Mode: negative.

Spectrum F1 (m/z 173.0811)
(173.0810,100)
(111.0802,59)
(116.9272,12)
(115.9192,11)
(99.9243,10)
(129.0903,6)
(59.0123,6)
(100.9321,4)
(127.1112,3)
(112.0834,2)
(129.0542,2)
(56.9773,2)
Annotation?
Unassigned. RT 824 s. CE 21.5.

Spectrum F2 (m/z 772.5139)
(279.2329,100) C18H31O2-
(772.5145,90) C41H75NO10P- (precursor)
(685.4816,29) C38H70O8P- loss of C3H5NO2
(255.2329,29) C16H31O2-
(405.2407,15) C20H38O6P-
(269.2482,5) C17H33O2-
(740.4829,5)
(415.2253,4) C21H36O6P-
(279.2015,4)
(423.2548,4)
(152.9948,4)
(510.2839,3)
(685.3668,3)
Which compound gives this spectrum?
phosphatidylserine; PS 17:0_18:2; C41H76NO10P; [M-H]-. RT 820 s. CE 21.5.

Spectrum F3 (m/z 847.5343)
(847.5341,100) C44H80O13P- (precursor)
(68.9902,14)
(241.0108,5) C6H10O8P-
(405.2416,5) C20H38O6P-
(68.9945,5)
(567.2923,4) C26H48O11P-
(269.2484,3) C17H33O2-
(279.2325,2) C18H31O2-
(163.0331,1)
(577.2791,1) C27H46O11P-
(581.9282,1)
(383.0509,1)
(234.2246,1)
(83.9757,1)
Best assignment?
Head-group and chain ions give phosphatidylinositol: PI 17:0_18:2, C44H81O13P, [M-H]-. RT 825 s. CE 21.5.

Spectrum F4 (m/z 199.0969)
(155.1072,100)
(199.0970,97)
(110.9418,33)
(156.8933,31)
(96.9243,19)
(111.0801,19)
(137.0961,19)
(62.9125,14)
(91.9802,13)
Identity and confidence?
No confident match or formula. RT 835 s. CE 21.5.

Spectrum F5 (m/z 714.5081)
(279.2329,100) C18H31O2-
(714.5079,36) C39H73NO8P- (precursor)
(255.2328,31) C16H31O2-
(452.2784,7) C21H43NO7P-
Annotation?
[M-H]- of PE 16:0_18:2, C39H74NO8P (rule-based lipid annotation). Double-bond positions are not determined. RT 878 s. CE 21.5.

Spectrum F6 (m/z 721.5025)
(721.5027,100) C38H74O10P- (precursor)
(255.2329,71) C16H31O2-
(152.9947,6)
(391.2256,6) C19H36O6P-
(163.0326,5)
(465.2607,4)
(483.2725,4) C22H44O9P-
(675.4206,3)
What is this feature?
Head-group and chain ions give phosphatidylglycerol (or its isomer BMP): PG 16:0_16:0, C38H75O10P, [M-H]-. Branching and the place of the chain on the backbone are not determined. RT 869 s. CE 21.5.

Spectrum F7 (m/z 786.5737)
(279.2330,100) C18H31O2-
(740.5707,85)
(255.2330,26) C16H31O2-
(560.5037,17) C36H66NO3-
(89.0230,11)
(119.0335,8)
(179.0554,8) C6H11O6-
(578.5132,6)
(71.0122,6)
(101.0230,6)
(113.0230,5)
(59.0122,4)
(219.1552,4)
(269.2484,4) C17H33O2-
(524.2986,4)
(576.0414,3)
(247.2833,2)
(393.9457,2)
(361.0795,2)
What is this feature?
The ion is C43H80NO11-. Likely class: Sphingolipids. RT 857 s. CE 21.5.

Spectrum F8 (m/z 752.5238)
(293.2488,100) C19H33O2-
(279.2329,80) C18H31O2-
(752.5236,50) C42H75NO8P- (precursor)
(476.2776,6) C23H43NO7P-
(490.2941,5) C24H45NO7P-
(140.0104,2)
Identity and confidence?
Lipid: PE 18:2_19:2 (C42H76NO8P, [M-H]-). RT 834 s. CE 21.5.

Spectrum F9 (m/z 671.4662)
(391.2255,100) C19H36O6P-
(255.2326,72) C16H31O2-
(671.4674,61) C37H68O8P- (precursor)
(409.2372,36)
(152.9946,35)
(279.2337,31) C18H31O2-
(78.9578,20)
(415.2259,17) C21H36O6P-
(96.9681,4)
(285.0872,4)
What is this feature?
Fragments are those of a phosphatidic acid. Mass fits PA 16:0_18:2, C37H69O8P, as [M-H]-. Chain lengths come from the fragments; sn-positions and double-bond positions are open. RT 862 s. CE 21.5.

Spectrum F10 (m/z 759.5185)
(759.5184,100) C41H76O10P- (precursor)
(279.2329,48) C18H31O2-
(269.2486,24) C17H33O2-
(152.9948,5) C3H6O5P-
(293.2491,4) C19H33O2-
(405.2410,3) C20H38O6P-
(497.2862,3)
(479.2793,2)
(489.2632,2)
(255.2327,1)
(415.2232,1)
(171.0052,1)
What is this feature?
phosphatidylglycerol (or its isomer BMP); PG 17:0_18:2; C41H77O10P; [M-H]-. Chain lengths come from the fragments; sn-positions and double-bond positions are open. RT 832 s. CE 21.5.

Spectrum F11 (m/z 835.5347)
(835.5344,100) C43H80O13P- (precursor)
(391.2260,5) C19H36O6P-
(241.0114,5) C6H10O8P-
(553.2787,4) C25H46O11P-
(281.2482,2) C18H33O2-
(255.2330,2) C16H31O2-
(297.0381,1) C9H14O9P-
(417.2404,1) C21H38O6P-
(579.2936,1) C27H48O11P-
(571.2849,1)
(223.0006,1) C6H8O7P-
(767.5270,1)
Best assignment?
PI 16:0_18:1, C43H81O13P, [M-H]-; phosphatidylinositol by its class-specific fragments. Double-bond positions are not determined. RT 854 s. CE 21.5.

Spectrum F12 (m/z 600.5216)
(554.5153,100) C34H68NO4- loss of CH2O2
(399.0188,4)
(121.9390,3)
(81.0235,3)
(141.9028,3)
Best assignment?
The ion is C35H70NO6-. Likely class: Sphingolipids. RT 849 s. CE 21.5.

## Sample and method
Source: Solanum lycopersicum
Acquired on: Thermo Q Exactive Plus Orbitrap
This injection: extract: isopropanol/chloroform/methanol lipid extraction; material: roots; method: C30 reversed phase, negative mode; strain: Moneymaker; treatment: control (no waterlogging); chromatography: Reversed phase; Thermo Accucore C30 (150 x 2.1mm,2.6um)
Project: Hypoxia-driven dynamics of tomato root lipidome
